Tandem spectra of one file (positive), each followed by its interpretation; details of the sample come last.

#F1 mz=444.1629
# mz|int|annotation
84.0450|12|C4H6NO+
123.0443|5|C7H7O2+
136.0758|20|C8H10NO+
152.0568|88|
165.0547|18|C9H9O3+
182.0815|8|C9H12NO3+
201.1032|6|C12H13N2O+
202.0864|51|C12H12NO2+
218.0673|27|
236.0779|8|C9H10N5O3+
246.0621|18|C10H8N5O3+ (C9H14N2O3 lost)
247.1083|11|C13H15N2O3+ (C6H7N5O3 lost)
248.0917|15|C13H14NO4+ (C6H8N6O2 lost)
263.0888|100|C10H11N6O3+ (C9H11NO3 lost)
345.0966|7|
363.1080|8|
381.1194|6|
391.0995|9|
409.1124|11|
426.1518|27|
427.1230|6|
444.1569|6|
Call: C19H22N7O6+; most likely C19H21N7O6 as [M+H]+. No structure assigned. Likely class: Carboxylic acids and derivatives. Estimated probability 0.95. RT 147 s.

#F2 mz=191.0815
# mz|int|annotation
117.0701|1|
119.0861|1|
131.0858|1|
145.0647|1|
145.1015|2|
147.0554|73|C8H7N2O+ (C2H4O lost)
149.0714|1|
163.0755|1|
173.0712|23|C10H9N2O+ (H2O lost)
173.1076|7|
191.0818|100|C10H11N2O2+ (precursor)
Call: The ion is C10H11N2O2+. Estimated probability 1.00. RT 216 s.

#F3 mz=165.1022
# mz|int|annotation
79.0549|5|C6H7+ (C3H6N2O lost)
81.0705|3|
91.0549|6|C7H7+ (C2H6N2O lost)
93.0704|3|
95.0497|4|C6H7O+ (C3H6N2 lost)
95.0859|4|C7H11+ (C2H2N2O lost)
105.0703|5|C8H9+ (CH4N2O lost)
106.0653|2|
109.0652|3|
109.1016|4|C8H13+ (CN2O lost)
119.0496|2|
119.0858|16|
123.0441|2|
123.0808|10|C8H11O+ (CH2N2 lost)
124.0759|91|C7H10NO+ (C2H3N lost)
137.0599|4|
137.0963|6|
138.0913|3|
147.0448|3|
147.0916|100|C9H11N2+ (H2O lost)
152.0706|61|
165.1025|81|C9H13N2O+ (precursor)
Call: The ion is C9H13N2O+. Likely class: Pyridines and derivatives. Estimated probability 1.00. RT 251 s.

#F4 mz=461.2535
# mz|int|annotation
81.0704|15|C6H9+
93.0704|24|C7H9+
95.0860|18|C7H11+
105.0702|19|C8H9+
107.0859|100|C8H11+
109.1017|17|C8H13+
119.0860|16|C9H11+
121.1014|38|C9H13+
123.0806|13|C8H11O+
131.0858|14|C10H11+
133.1014|16|
145.1013|18|
149.0962|70|C10H13O+
157.1012|13|
167.1067|29|C10H15O2+
233.1167|30|
383.2211|16|
401.2335|25|C24H33O5+ (C2H4O2 lost)
407.2202|13|
425.2335|36|C26H33O5+ (2 H2O lost)
443.2408|35|
461.2554|55|C26H37O7+ (precursor)
Call: The ion is C26H37O7+. Estimated probability 1.00. RT 589 s.

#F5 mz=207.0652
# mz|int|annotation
105.0703|16|C8H9+ (C3H2O4 lost)
107.0858|7|C8H11+ (C3O4 lost)
109.0288|34|C6H5O2+ (C5H6O2 lost)
119.0857|16|C9H11+ (C2O4 lost)
121.1014|7|
123.0808|7|C8H11O+ (C3O3 lost)
125.0236|15|C6H5O3+ (C5H6O lost)
133.0650|8|C9H9O+ (C2H2O3 lost)
133.1012|15|
147.0806|15|
147.1169|8|
149.0963|10|
151.1230|8|
161.0598|84|C10H9O2+ (CH2O2 lost)
161.0961|30|
161.1326|9|
165.0909|7|
179.1049|6|
189.0547|100|C11H9O3+ (H2O lost)
189.0893|18|
189.1274|10|
207.0653|85|C11H11O4+ (precursor)
Call: The ion is C11H11O4+. Estimated probability 1.00. RT 318 s.

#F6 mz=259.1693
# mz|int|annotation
105.0703|14|C8H9+ (C9H14O2 lost)
107.0860|20|C8H11+ (C9H12O2 lost)
111.0808|58|C7H11O+ (C10H12O lost)
119.0859|20|C9H11+ (C8H12O2 lost)
143.0857|14|C11H11+ (C6H12O2 lost)
149.0965|17|C10H13O+ (C7H10O lost)
157.1011|25|
159.1169|18|C12H15+ (C5H8O2 lost)
171.1170|28|C13H15+ (C4H8O2 lost)
185.0967|16|C13H13O+ (C4H10O lost)
185.1325|19|C14H17+ (C3H6O2 lost)
187.1114|21|C13H15O+ (C4H8O lost)
199.1116|16|C14H15O+ (C3H8O lost)
199.1486|18|C15H19+ (C2H4O2 lost)
201.1271|18|C14H17O+ (C3H6O lost)
213.1276|31|C15H17O+ (C2H6O lost)
213.1633|16|
217.1219|16|
231.1372|13|
241.1221|28|
241.1590|24|C17H21O+ (H2O lost)
259.1701|100|C17H23O2+ (precursor)
Call: The ion is C17H23O2+. Estimated probability 0.99. RT 571 s.

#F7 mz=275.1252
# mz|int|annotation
109.1014|4|C8H13+ (C6H7NaO4 lost)
119.0858|5|C9H11+ (C5H9NaO4 lost)
145.1012|5|
149.0962|5|C10H13O+ (C4H7NaO3 lost)
157.1016|4|
159.1169|6|C12H15+ (C2H5NaO4 lost)
171.1169|6|C13H15+ (CH5NaO4 lost)
173.1323|6|C13H17+ (CH3NaO4 lost)
187.1120|4|C13H15O+ (CH5NaO3 lost)
191.1067|25|C12H15O2+ (C2H5NaO2 lost)
197.1321|6|
199.1117|6|C14H15O+ (H5NaO3 lost)
201.1277|4|C14H17O+ (H3NaO3 lost)
211.1479|6|
215.1070|4|C14H15O2+ (H5NaO2 lost)
215.1430|6|
229.1228|5|
229.1588|8|
239.1432|15|
257.1175|5|
257.1541|17|
275.1261|100|C14H20NaO4+ (precursor)
Call: C14H20NaO4+; most likely C14H20O4 as [M+Na]+. No structure assigned. This ion alone may not settle the call. Estimated probability 0.91. RT 568 s.

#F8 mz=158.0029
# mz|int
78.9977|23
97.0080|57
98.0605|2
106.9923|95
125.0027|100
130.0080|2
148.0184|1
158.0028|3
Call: Unassigned. RT 91 s.

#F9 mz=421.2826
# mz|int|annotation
80.0502|8|C5H6N+
81.0706|9|C6H9+
91.0548|8|C7H7+
93.0704|9|C7H9+
94.0657|31|C6H8N+
95.0495|6|C6H7O+
95.0862|10|C7H11+
105.0703|6|C8H9+
107.0858|6|C8H11+
109.0652|6|C7H9O+
109.1015|6|C8H13+
119.0858|12|C9H11+
121.1016|8|C9H13+
123.0809|5|C8H11O+
133.1013|10|
142.0264|7|C2H9NO4P+
145.1015|6|
245.2271|6|C18H29+ (C2H13N2O5P lost)
262.2531|100|C18H32N+ (C2H10NO5P lost)
280.2636|11|C18H34NO+ (C2H8NO4P lost)
385.2015|5|
386.2030|5|
Call: C20H42N2O5P+; most likely C20H41N2O5P as [M+H]+. No structure assigned. Likely class: Organic phosphoric acids and derivatives. Estimated probability 0.93. RT 522 s.
Chance of each structure for C20H41N2O5P [M+H]+: 0.16 CCCCCCCCCC=CCCC=CC(O)C(N)COP(=O)(O)OCCN (in silico); 0.84 other

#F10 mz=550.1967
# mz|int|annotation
79.0549|37|
83.0498|4|C5H7O+
91.0548|13|
93.0704|7|
95.0497|11|
99.0446|9|C5H7O2+
105.0704|7|C8H9+
109.0652|3|
117.0701|8|C9H9+
122.0969|3|
131.0858|19|C10H11+
133.1014|3|
135.0208|4|
143.0857|3|
145.1014|7|
149.0961|8|C10H13O+
163.0162|3|
334.1570|4|
514.1741|16|C22H23FN8O6+•
515.1935|4|
532.1866|100|C22H24F2N9O5+ (H2O lost)
550.1949|29|C22H26F2N9O6+ (precursor)
Call: Formula C22H25F2N9O6 ([M+H]+), rings plus double bonds: 14. No structure assigned. RT 345 s.

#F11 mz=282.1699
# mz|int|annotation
105.0705|4|C8H9+ (C7H15NO4 lost)
149.0960|8|C10H13O+ (C5H11NO3 lost)
151.0755|8|C9H11O2+ (C6H13NO2 lost)
160.0756|4|
170.0815|4|C8H12NO3+ (C7H12O lost)
178.0863|15|C10H12NO2+ (C5H12O2 lost)
191.1063|5|C12H15O2+ (C3H9NO2 lost)
194.1176|10|C11H16NO2+ (C4H8O2 lost)
218.0808|4|
218.1169|3|
222.1118|4|
224.0918|14|C11H14NO4+ (C4H10 lost)
236.0925|4|
236.1283|27|C13H18NO3+ (C2H6O lost)
237.1233|3|
240.1231|6|C12H18NO4+ (C3H6 lost)
246.1331|3|
264.0873|10|
264.1237|8|
264.1601|4|C15H22NO3+ (H2O lost)
265.1187|4|
282.1705|100|C15H24NO4+ (precursor)
Call: The ion is C15H24NO4+. Estimated probability 1.00. RT 118 s.

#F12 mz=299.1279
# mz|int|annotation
105.0704|7|C8H9+ (C10H10O4 lost)
107.0858|8|C8H11+ (C10H8O4 lost)
109.0653|7|C7H9O+ (C11H10O3 lost)
131.0854|8|C10H11+ (C8H8O4 lost)
133.1017|8|
143.0860|6|C11H11+ (C7H8O4 lost)
147.0804|7|C10H11O+ (C8H8O3 lost)
157.1014|8|
159.0805|8|C11H11O+ (C7H8O3 lost)
161.0962|7|C11H13O+ (C7H6O3 lost)
169.1014|7|C13H13+ (C5H6O4 lost)
173.0965|7|C12H13O+ (C6H6O3 lost)
183.1163|7|
187.0755|54|C12H11O2+ (C6H8O2 lost)
197.0964|7|C14H13O+ (C4H6O3 lost)
239.1434|11|
243.0653|77|C14H11O4+ (C4H8 lost)
253.1228|9|C17H17O2+ (CH2O2 lost)
253.1592|13|
281.1185|8|C18H17O3+ (H2O lost)
281.1544|13|
299.1285|100|C18H19O4+ (precursor)
Call: The ion is C18H19O4+. Estimated probability 1.00. RT 502 s.

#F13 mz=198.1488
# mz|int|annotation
79.0549|1|
81.0705|1|
83.0862|1|
93.0701|1|
95.0860|1|
96.0811|1|
107.0857|1|
109.1015|4|C8H13+ (C3H7NO2 lost)
110.0968|5|C7H12N+ (C4H8O2 lost)
111.1172|1|
124.0758|1|
134.1047|1|
137.0838|1|
137.0962|2|
138.0911|4|C8H12NO+ (C3H8O lost)
139.0452|1|
152.1434|21|C10H18N+ (CH2O2 lost)
162.0995|1|
170.1541|3|C10H20NO+ (CO lost)
180.1111|2|
180.1383|63|C11H18NO+ (H2O lost)
198.1489|100|C11H20NO2+ (precursor)
Call: The ion is C11H20NO2+. Estimated probability 1.00. RT 331 s.

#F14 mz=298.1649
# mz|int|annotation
83.0497|2|
105.0339|3|
105.0702|2|
121.0650|4|
133.1012|2|
135.0805|7|C9H11O+ (C6H13NO4 lost)
147.1166|2|
151.0754|15|C9H11O2+ (C6H13NO3 lost)
171.1169|2|
173.1326|2|
175.1116|3|
179.0703|3|
189.1274|6|C13H17O+ (C2H7NO4 lost)
191.1431|3|
193.1225|4|
199.1118|3|
217.1223|36|C14H17O2+ (CH7NO3 lost)
221.1170|2|
235.1329|20|C14H19O3+ (CH5NO2 lost)
245.1170|2|
263.1277|51|C15H19O4+ (H2O + NH3 lost)
281.1383|100|C15H21O5+ (NH3 lost)
Call: C15H24NO5+; most likely C15H20O5 as [M+NH4]+. No structure assigned. Estimated probability 1.00. RT 379 s.

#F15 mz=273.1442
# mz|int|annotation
86.0607|4|C4H8NO+ (C8H13NO4 lost)
88.0763|19|C4H10NO+ (C8H11NO4 lost)
91.0549|3|
99.0448|3|
110.0604|13|C6H8NO+ (C6H13NO4 lost)
136.0759|3|
139.0757|4|
140.0704|6|C7H10NO2+ (C5H11NO3 lost)
142.0862|6|C7H12NO2+ (C5H9NO3 lost)
151.0754|3|
163.0755|3|
181.0979|5|C9H13N2O2+ (C3H8O3 lost)
182.0815|10|C9H12NO3+ (C3H9NO2 lost)
186.1130|8|C9H16NO3+ (C3H5NO2 lost)
191.0704|4|C11H11O3+ (CH10N2O2 lost)
196.0972|3|
200.0919|3|
213.1236|24|C10H17N2O3+ (C2H4O2 lost)
214.1074|35|C10H16NO4+ (C2H5NO lost)
231.1340|100|C10H19N2O4+ (C2H2O lost)
232.1186|4|C10H18NO5+ (C2H3N lost)
255.1359|5|
Call: The ion is C12H21N2O5+. Estimated probability 0.99. RT 91 s.

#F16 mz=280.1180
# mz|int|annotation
160.0755|4|
174.0911|5|C11H12NO+ (C3H6O4 lost)
176.1066|2|
188.0708|2|
189.0782|9|
192.0653|3|
202.0864|5|C12H12NO2+ (C2H6O3 lost)
216.1019|3|
218.1177|2|
220.0968|4|C12H14NO3+ (C2H4O2 lost)
220.1322|2|
230.0812|3|
234.1117|5|
234.1487|2|
244.0959|3|
248.0917|100|C13H14NO4+ (CH4O lost)
262.0722|2|
262.1074|12|C14H16NO4+ (H2O lost)
262.1447|4|
262.1807|2|
263.1386|2|
280.1180|61|C14H18NO5+ (precursor)
Call: The ion is C14H18NO5+. Estimated probability 1.00. RT 181 s.

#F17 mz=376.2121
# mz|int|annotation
93.0705|2|C7H9+
107.0860|4|C8H11+
109.0653|2|C7H9O+
125.0963|2|C8H13O+
153.0911|2|C9H13O2+
206.1177|18|C12H16NO2+ (C9H14O3 lost)
277.1107|1|
277.1408|1|
295.1176|2|
298.1801|2|
313.1273|1|
316.1902|2|
323.1120|1|
323.1489|2|
332.2221|5|
340.1909|2|C21H26NO3+ (2 H2O lost)
341.1228|2|
341.1617|1|
358.1283|1|
358.1689|1|
358.2026|10|C21H28NO4+ (H2O lost)
376.2109|100|C21H30NO5+ (precursor)
Call: The ion is C21H30NO5+. Estimated probability 1.00. RT 300 s.

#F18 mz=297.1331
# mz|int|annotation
83.0497|15|C5H7O+
119.0857|13|C9H11+ (C6H10O6 lost)
135.0806|14|C9H11O+ (C6H10O5 lost)
137.0597|19|C8H9O2+ (C7H12O4 lost)
145.1012|19|
149.0963|14|C10H13O+ (C5H8O5 lost)
159.1169|15|C12H15+ (C3H6O6 lost)
163.1117|14|C11H15O+ (C4H6O5 lost)
173.0962|25|C12H13O+ (C3H8O5 lost)
177.0909|17|C11H13O2+ (C4H8O4 lost)
187.1118|24|C13H15O+ (C2H6O5 lost)
189.1271|14|C13H17O+ (C2H4O5 lost)
191.1067|35|C12H15O2+ (C3H6O4 lost)
205.1224|48|C13H17O2+ (C2H4O4 lost)
215.1068|31|C14H15O2+ (CH6O4 lost)
219.1011|21|
233.1171|100|C14H17O3+ (CH2O2 + H2O lost)
251.1272|69|
261.1125|32|C15H17O4+ (2 H2O lost)
279.1217|54|
280.1212|14|
297.1303|43|
Call: C15H21O6+; most likely C15H20O6 as [M+H]+. No structure assigned. Estimated probability 0.99. RT 278 s.

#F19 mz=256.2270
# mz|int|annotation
81.0705|20|C6H9+ (C9H21NO2 lost)
83.0862|4|C6H11+ (C9H19NO2 lost)
89.0601|1|
93.0704|1|
95.0861|28|C7H11+ (C8H19NO2 lost)
97.1016|6|C7H13+ (C8H17NO2 lost)
100.1126|2|
109.1016|20|C8H13+ (C7H17NO2 lost)
112.1125|13|C7H14N+ (C8H16O2 lost)
114.1280|2|
123.1172|9|C9H15+ (C6H15NO2 lost)
137.1325|1|
140.1433|4|C9H18N+ (C6H12O2 lost)
154.1225|7|C9H16NO+ (C6H14O lost)
179.1797|5|C13H23+ (C2H7NO2 lost)
196.2061|100|C13H26N+ (C2H4O2 lost)
238.0940|2|
238.2166|36|C15H28NO+ (H2O lost)
256.2273|5|C15H30NO2+ (precursor)
Call: The ion is C15H30NO2+. Estimated probability 1.00. RT 547 s.

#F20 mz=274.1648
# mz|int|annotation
83.0861|7|C6H11+ (C7H13NO5 lost)
85.0289|2|
93.0703|1|
107.0859|2|
109.1016|2|
111.0807|8|C7H11O+ (C6H13NO4 lost)
125.0963|2|
127.1119|2|
151.1117|2|
153.0910|24|C9H13O2+ (C4H11NO3 lost)
169.1223|16|C10H17O2+ (C3H7NO3 lost)
179.1065|1|
193.1223|5|C12H17O2+ (CH7NO3 lost)
211.1328|100|C12H19O3+ (CH5NO2 lost)
239.0913|1|
239.1279|3|
Call: C13H24NO5+; most likely C13H20O5 as [M+NH4]+. No structure assigned. Estimated probability 0.98. RT 271 s.

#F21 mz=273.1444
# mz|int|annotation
83.0499|4|C5H7O+ (C7H14N2O4 lost)
88.0762|26|C4H10NO+ (C8H11NO4 lost)
95.0497|4|C6H7O+ (C6H14N2O4 lost)
110.0603|13|C6H8NO+ (C6H13NO4 lost)
111.0446|5|C6H7O2+ (C6H14N2O3 lost)
121.0653|5|C8H9O+ (C4H12N2O4 lost)
140.0707|13|C7H10NO2+ (C5H11NO3 lost)
141.0659|12|C6H9N2O2+ (C6H12O3 lost)
142.0865|7|C7H12NO2+ (C5H9NO3 lost)
149.0602|4|C9H9O2+ (C3H12N2O3 lost)
166.0497|19|
167.0704|5|C9H11O3+ (C3H10N2O2 lost)
181.0984|5|C9H13N2O2+ (C3H8O3 lost)
182.0814|6|C9H12NO3+ (C3H9NO2 lost)
191.0704|5|C11H11O3+ (CH10N2O2 lost)
202.1230|11|
211.0705|7|
213.1234|25|C10H17N2O3+ (C2H4O2 lost)
214.1072|35|C10H16NO4+ (C2H5NO lost)
231.1339|100|C10H19N2O4+ (C2H2O lost)
241.1186|10|C11H17N2O4+ (CH4O lost)
255.1529|12|
Call: The ion is C12H21N2O5+. Estimated probability 0.99. RT 125 s.

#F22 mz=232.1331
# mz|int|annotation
94.0657|1|C6H8N+ (C8H10O2 lost)
95.0132|1|
95.0495|1|
108.0814|1|C7H10N+ (C7H8O2 lost)
121.0649|1|
122.0603|5|C7H8NO+ (C7H10O lost)
136.0758|5|C8H10NO+ (C6H8O lost)
159.1167|1|C12H15+ (C2H3NO2 lost)
160.0761|1|
164.0706|18|C9H10NO2+ (C5H8 lost)
174.0906|1|
175.0993|8|C11H13NO+•
176.1070|2|C11H14NO+ (C3H4O lost)
176.1435|2|C12H18N+ (C2O2 lost)
186.1272|4|
188.1071|1|C12H14NO+ (C2H4O lost)
189.1148|1|
190.1219|1|
204.1020|1|C12H14NO2+ (C2H4 lost)
204.1384|16|C13H18NO+ (CO lost)
214.1226|5|C14H16NO+ (H2O lost)
232.1333|100|C14H18NO2+ (precursor)
Call: The ion is C14H18NO2+. Estimated probability 1.00. RT 482 s.

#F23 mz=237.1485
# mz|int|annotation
83.0497|27|C5H7O+ (C9H14O2 lost)
83.0862|24|C6H11+ (C8H10O3 lost)
93.0704|19|C7H9+ (C7H12O3 lost)
95.0861|22|C7H11+ (C7H10O3 lost)
107.0860|32|C8H11+ (C6H10O3 lost)
109.1016|26|C8H13+ (C6H8O3 lost)
111.0445|24|
111.1172|20|
121.1014|30|C9H13+ (C5H8O3 lost)
133.1014|22|
137.0962|21|C9H13O+ (C5H8O2 lost)
149.1326|41|C11H17+ (C3H4O3 lost)
153.0910|20|
159.1169|30|C12H15+ (C2H6O3 lost)
161.0961|29|C11H13O+ (C3H8O2 lost)
173.1326|27|C13H17+ (CH2O2 + H2O lost)
177.1275|45|C12H17O+ (C2H4O2 lost)
179.1068|64|C11H15O2+ (C3H6O lost)
191.1431|25|C13H19O+ (CH2O2 lost)
195.1381|63|
219.1382|39|C14H19O2+ (H2O lost)
237.1483|100|C14H21O3+ (precursor)
Call: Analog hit: Dihydroartemisinin | CC1CCC2C(C)C(O)OC3OC4(C)CCC1C32OO4 | [M+H-2H2O]+ | delta -12.0000 | -C. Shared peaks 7, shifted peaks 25. Ion formula C14H21O3+. Treat the relationship as a lead only. RT 495 s.

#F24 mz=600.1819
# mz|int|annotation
79.0549|12|
81.0706|6|C6H9+
91.0548|19|
93.0705|16|
95.0497|26|
105.0704|12|
117.0703|13|C9H9+
119.0858|10|C9H11+
129.0701|14|C10H9+
131.0858|15|C10H11+
133.1014|7|
143.0856|15|
145.1011|6|
155.0858|6|
157.1013|7|
167.0852|7|
169.1015|7|
171.1167|10|
184.0736|9|C4H11FN3O4+
480.1374|6|C25H20F2N3O5+ (C2H5FN4O lost)
582.1714|100|C27H23F3N7O5+ (H2O lost)
600.1803|37|C27H25F3N7O6+ (precursor)
Call: Ion C27H25F3N7O6+; neutral C27H24F3N7O6, RDBE 18; structure open. RT 456 s.

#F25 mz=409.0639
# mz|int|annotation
81.0341|40|
91.0217|10|C3H7OS+
97.0289|8|
108.9609|9|
111.0444|9|C6H7O2+
127.0391|32|
139.0308|60|C6H4FN2O+
145.0319|8|
153.0548|24|
169.0500|9|
175.0076|100|
201.0586|16|
283.0284|9|
327.1599|9|
343.0501|15|C13H5F2N8O2+ (CH6OS lost)
345.1333|10|
345.1707|10|
373.1664|11|
391.0542|24|C14H9F2N8O2S+ (H2O lost)
391.1397|10|
391.1835|11|
409.0640|27|C14H11F2N8O3S+ (precursor)
Call: The ion is best explained as C14H11F2N8O3S+. RT 316 s.

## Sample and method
Source given for the study: environmental samples
MS platform: Q Exactive
Preparation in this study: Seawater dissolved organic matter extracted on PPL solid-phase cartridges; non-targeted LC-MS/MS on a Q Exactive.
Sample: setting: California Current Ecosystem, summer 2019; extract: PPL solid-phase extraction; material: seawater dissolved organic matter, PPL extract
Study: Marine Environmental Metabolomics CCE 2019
